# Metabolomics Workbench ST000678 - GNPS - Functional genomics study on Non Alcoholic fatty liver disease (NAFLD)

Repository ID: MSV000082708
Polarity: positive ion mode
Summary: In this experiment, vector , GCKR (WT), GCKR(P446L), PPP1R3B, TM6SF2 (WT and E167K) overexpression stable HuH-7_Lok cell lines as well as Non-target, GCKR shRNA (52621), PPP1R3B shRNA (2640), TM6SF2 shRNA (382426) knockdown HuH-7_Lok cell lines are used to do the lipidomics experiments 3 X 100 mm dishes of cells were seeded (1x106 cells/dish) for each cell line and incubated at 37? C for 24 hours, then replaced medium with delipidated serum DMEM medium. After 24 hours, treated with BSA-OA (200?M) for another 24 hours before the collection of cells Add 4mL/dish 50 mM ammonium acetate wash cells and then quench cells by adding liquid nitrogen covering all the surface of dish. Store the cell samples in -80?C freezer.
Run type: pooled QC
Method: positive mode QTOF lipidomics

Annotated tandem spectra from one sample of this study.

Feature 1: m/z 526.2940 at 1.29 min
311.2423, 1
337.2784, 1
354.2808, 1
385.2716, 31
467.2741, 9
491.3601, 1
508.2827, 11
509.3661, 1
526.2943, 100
Lipid: LPE 22:6 (C27H44NO7P, [M+H]+). The chain is known only by its carbons and double bonds.
Peak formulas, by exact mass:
526.2943 C27H45NO7P+ (precursor)
508.2827 C27H43NO6P+ (H2O lost)
354.2808 C24H36NO+

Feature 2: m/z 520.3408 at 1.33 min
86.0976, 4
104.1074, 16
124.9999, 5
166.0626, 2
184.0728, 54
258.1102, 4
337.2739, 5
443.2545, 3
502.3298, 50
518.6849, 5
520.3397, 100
lysophosphatidylcholine; LPC 18:2; C26H50NO7P; [M+H]+. Double-bond position and branching are not determined.
Peak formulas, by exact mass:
520.3397 C26H51NO7P+ (precursor)
502.3298 C26H49NO6P+ (H2O lost)
443.2545 C23H40O6P+ (C3H11NO lost)
337.2739 C21H37O3+
258.1102 C8H21NO6P+
184.0728 C5H15NO4P+
166.0626 C5H13NO3P+
124.9999 C2H6O4P+
104.1074 C5H14NO+

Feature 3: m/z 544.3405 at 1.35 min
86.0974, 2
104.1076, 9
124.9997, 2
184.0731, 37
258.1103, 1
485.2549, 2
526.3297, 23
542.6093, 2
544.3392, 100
LPC 20:4, C28H50NO7P, [M+H]+; lysophosphatidylcholine by its class-specific fragments.
Peak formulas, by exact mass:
544.3392 C28H51NO7P+ (precursor)
526.3297 C28H49NO6P+ (H2O lost)
184.0731 C5H15NO4P+
124.9997 C2H6O4P+
104.1076 C5H14NO+
86.0974 C5H12N+

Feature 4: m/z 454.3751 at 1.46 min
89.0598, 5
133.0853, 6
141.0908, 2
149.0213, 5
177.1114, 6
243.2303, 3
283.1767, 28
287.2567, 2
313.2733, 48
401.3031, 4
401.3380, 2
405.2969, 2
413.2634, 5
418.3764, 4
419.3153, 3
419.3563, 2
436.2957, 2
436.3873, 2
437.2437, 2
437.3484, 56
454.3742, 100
Likely formula C23H48O7 ([M+NH4]+, ion C23H52NO7+). Class: Organooxygen compounds. Estimated probability 0.90.
Possible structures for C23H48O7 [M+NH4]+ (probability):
45% CCCCCCCCCCCOCCOCCOCCOCCOCCOCCO
55% something else
Peak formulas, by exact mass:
454.3742 C23H52NO7+ (precursor)
437.3484 C23H49O7+ (NH3 lost)
283.1767 C12H27O7+
243.2303 C15H31O2+
177.1114 C8H17O4+
133.0853 C6H13O3+
89.0598 C4H9O2+

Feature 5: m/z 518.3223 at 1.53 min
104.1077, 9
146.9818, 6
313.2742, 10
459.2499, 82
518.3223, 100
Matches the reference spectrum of LPC 16:0: C24H50NO7P, ion [M+Na]+. Compound class: lysophosphatidylcholine.
Peak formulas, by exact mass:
518.3223 C24H50NNaO7P+ (precursor)
459.2499 C21H41NaO7P+ (C3H9N lost)
313.2742 C19H37O3+
146.9818 C2H5NaO4P+
104.1077 C5H14NO+

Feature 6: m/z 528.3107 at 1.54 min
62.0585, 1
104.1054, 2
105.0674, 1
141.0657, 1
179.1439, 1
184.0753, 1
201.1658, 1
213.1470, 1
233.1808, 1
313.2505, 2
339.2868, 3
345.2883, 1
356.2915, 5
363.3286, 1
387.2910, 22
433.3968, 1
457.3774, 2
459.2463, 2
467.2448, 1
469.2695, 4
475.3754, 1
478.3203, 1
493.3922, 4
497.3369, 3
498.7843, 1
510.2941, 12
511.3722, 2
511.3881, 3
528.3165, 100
lysophosphatidylethanolamine; LPE 22:5; C27H46NO7P; [M+H]+.
Peak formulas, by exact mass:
469.2695 C25H42O6P+ (C2H5NO lost)
387.2910 C25H39O3+
179.1439 C12H19O+

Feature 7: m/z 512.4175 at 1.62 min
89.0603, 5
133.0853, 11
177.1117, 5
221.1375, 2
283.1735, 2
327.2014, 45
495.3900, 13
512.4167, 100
Likely formula C26H54O8 ([M+NH4]+, ion C26H58NO8+). Class: Organooxygen compounds. Estimated probability 0.97.
Possible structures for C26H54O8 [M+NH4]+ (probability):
18% Dodecylheptaglycol, CCCCCCCCCCCCOCCOCCOCCOCCOCCOCCOCCO
7% CCCCCCCCCCC(C)OCCOCCOCCOCCOCCOCCOCCO (in silico)
6% CCCCCCCC(CCCC)OCCOCCOCCOCCOCCOCCOCCO
69% something else
Peak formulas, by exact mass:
512.4167 C26H58NO8+ (precursor)
495.3900 C26H55O8+ (NH3 lost)
327.2014 C14H31O8+
221.1375 C10H21O5+
177.1117 C8H17O4+
133.0853 C6H13O3+
89.0603 C4H9O2+

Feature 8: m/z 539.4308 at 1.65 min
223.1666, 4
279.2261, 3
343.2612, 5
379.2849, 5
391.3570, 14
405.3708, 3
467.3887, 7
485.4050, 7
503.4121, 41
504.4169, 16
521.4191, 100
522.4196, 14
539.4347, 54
Likely formula C32H58O6 ([M+H]+, ion C32H59O6+). Estimated probability 0.72.
Possible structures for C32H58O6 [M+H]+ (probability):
11% 13,20-dioxodotriacontanedioic acid, O=C(O)CCCCCCCCCCCC(=O)CCCCCCC(=O)CCCCCCCCCCCC(=O)O
89% something else
Peak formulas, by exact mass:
539.4347 C32H59O6+ (precursor)
521.4191 C32H57O5+ (H2O lost)
503.4121 C32H55O4+ (2 H2O lost)
467.3887 C32H51O2+ (H8O4 lost)
391.3570 C26H47O2+
379.2849 C23H39O4+

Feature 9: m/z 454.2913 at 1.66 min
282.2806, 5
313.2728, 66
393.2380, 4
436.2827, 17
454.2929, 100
Lipid: LPE 16:0 (C21H44NO7P, [M+H]+).
Peak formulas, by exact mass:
454.2929 C21H45NO7P+ (precursor)
436.2827 C21H43NO6P+ (H2O lost)
393.2380 C19H38O6P+ (C2H7NO lost)
313.2728 C19H37O3+
282.2806 C18H36NO+

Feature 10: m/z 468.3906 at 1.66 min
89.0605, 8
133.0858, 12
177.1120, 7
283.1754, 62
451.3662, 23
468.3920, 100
Likely formula C24H50O7 ([M+NH4]+, ion C24H54NO7+). Class: Organooxygen compounds. Estimated probability 0.98.
Possible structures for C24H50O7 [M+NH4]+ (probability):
45% Hexaethylene glycol monododecyl ether, CCCCCCCCCCCCOCCOCCOCCOCCOCCOCCO
4% CCCCCCCCCCC(C)OCCOCCOCCOCCOCCOCCO (in silico)
3% CCCCCCCC(CCCC)OCCOCCOCCOCCOCCOCCO
48% something else
Peak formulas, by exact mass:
468.3920 C24H54NO7+ (precursor)
283.1754 C12H27O7+

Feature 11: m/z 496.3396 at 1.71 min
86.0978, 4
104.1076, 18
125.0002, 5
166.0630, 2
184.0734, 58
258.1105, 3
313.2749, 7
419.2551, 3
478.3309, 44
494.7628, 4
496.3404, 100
Level 3: LPC 16:0 | C24H50NO7P | [M+H]+. Branching and the place of the chain on the backbone are not determined.
Peak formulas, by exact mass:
496.3404 C24H51NO7P+ (precursor)
478.3309 C24H49NO6P+ (H2O lost)
419.2551 C21H40O6P+ (C3H11NO lost)
313.2749 C19H37O3+
258.1105 C8H21NO6P+
184.0734 C5H15NO4P+
125.0002 C2H6O4P+
104.1076 C5H14NO+

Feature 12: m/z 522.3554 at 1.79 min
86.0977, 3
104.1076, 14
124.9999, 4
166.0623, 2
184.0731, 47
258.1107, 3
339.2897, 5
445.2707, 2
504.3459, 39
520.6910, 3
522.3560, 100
lysophosphatidylcholine; LPC 18:1; C26H52NO7P; [M+H]+.
Peak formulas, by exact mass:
522.3560 C26H53NO7P+ (precursor)
504.3459 C26H51NO6P+ (H2O lost)
445.2707 C23H42O6P+ (C3H11NO lost)
339.2897 C21H39O3+
258.1107 C8H21NO6P+
184.0731 C5H15NO4P+
124.9999 C2H6O4P+
104.1076 C5H14NO+

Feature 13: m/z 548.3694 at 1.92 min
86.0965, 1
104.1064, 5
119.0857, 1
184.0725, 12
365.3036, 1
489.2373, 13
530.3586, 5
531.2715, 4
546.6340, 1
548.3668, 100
LPC 20:2, C28H54NO7P, [M+H]+; lysophosphatidylcholine by its class-specific fragments. The chain is known only by its carbons and double bonds.
Peak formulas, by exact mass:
548.3668 C28H55NO7P+ (precursor)
530.3586 C28H53NO6P+ (H2O lost)
365.3036 C23H41O3+
184.0725 C5H15NO4P+
119.0857 C9H11+
104.1064 C5H14NO+
86.0965 C5H12N+

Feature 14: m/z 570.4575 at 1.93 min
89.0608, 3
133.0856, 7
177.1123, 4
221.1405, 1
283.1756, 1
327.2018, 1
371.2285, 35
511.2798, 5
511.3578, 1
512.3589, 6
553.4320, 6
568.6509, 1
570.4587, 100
Likely formula C29H60O9 ([M+NH4]+, ion C29H64NO9+). Class: Organooxygen compounds. Estimated probability 0.95.
Possible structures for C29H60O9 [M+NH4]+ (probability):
23% CCCCCCCCCCCC(C)OCCOCCOCCOCCOCCOCCOCCOCCO
6% CCCCCCCCCCCCCOCCOCCOCCOCCOCCOCCOCCOCCO
3% CCCCCCC(CCCCCC)OCCOCCOCCOCCOCCOCCOCCOCCO (in silico)
68% something else
Peak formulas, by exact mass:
570.4587 C29H64NO9+ (precursor)
553.4320 C29H61O9+ (NH3 lost)
371.2285 C16H35O9+
327.2018 C14H31O8+
177.1123 C8H17O4+
133.0856 C6H13O3+
89.0608 C4H9O2+

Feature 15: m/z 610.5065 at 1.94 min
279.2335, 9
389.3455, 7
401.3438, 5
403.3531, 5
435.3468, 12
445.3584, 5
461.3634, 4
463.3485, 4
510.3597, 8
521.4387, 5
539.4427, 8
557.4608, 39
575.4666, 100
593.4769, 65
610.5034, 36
Likely formula C36H64O6 ([M+NH4]+, ion C36H68NO6+). Estimated probability 0.97.
Peak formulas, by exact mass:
610.5034 C36H68NO6+ (precursor)
593.4769 C36H65O6+ (NH3 lost)
575.4666 C36H63O5+ (H2O + NH3 lost)
539.4427 C36H59O3+ (H9NO3 lost)
521.4387 C36H57O2+ (H11NO4 lost)
435.3468 C27H47O4+
279.2335 C18H31O2+

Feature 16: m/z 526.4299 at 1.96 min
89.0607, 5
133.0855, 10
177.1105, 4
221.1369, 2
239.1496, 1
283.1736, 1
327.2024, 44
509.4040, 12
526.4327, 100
Likely formula C27H56O8 ([M+NH4]+, ion C27H60NO8+). Class: Organooxygen compounds. Estimated probability 0.92.
Peak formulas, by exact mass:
526.4327 C27H60NO8+ (precursor)
509.4040 C27H57O8+ (NH3 lost)
327.2024 C14H31O8+

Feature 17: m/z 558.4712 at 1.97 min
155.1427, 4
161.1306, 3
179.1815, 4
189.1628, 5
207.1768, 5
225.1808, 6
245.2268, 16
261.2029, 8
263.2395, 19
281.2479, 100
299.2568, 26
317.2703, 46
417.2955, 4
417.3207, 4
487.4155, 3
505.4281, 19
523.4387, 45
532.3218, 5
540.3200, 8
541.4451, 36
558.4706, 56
Best ion formula, uncertain: C32H64NO6+. Estimated probability 0.89.
Peak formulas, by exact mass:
558.4706 C32H64NO6+ (precursor)
541.4451 C32H61O6+ (NH3 lost)
523.4387 C32H59O5+ (H2O + NH3 lost)
505.4281 C32H57O4+ (2 H2O + NH3 lost)
317.2703 C18H37O4+
299.2568 C18H35O3+
281.2479 C18H33O2+
245.2268 C18H29+
189.1628 C14H21+
155.1427 C10H19O+

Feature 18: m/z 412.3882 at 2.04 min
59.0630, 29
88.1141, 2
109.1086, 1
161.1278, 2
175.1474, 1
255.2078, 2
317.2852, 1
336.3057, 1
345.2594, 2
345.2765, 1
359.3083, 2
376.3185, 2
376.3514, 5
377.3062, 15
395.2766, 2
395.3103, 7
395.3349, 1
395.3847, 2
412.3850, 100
Not annotated.
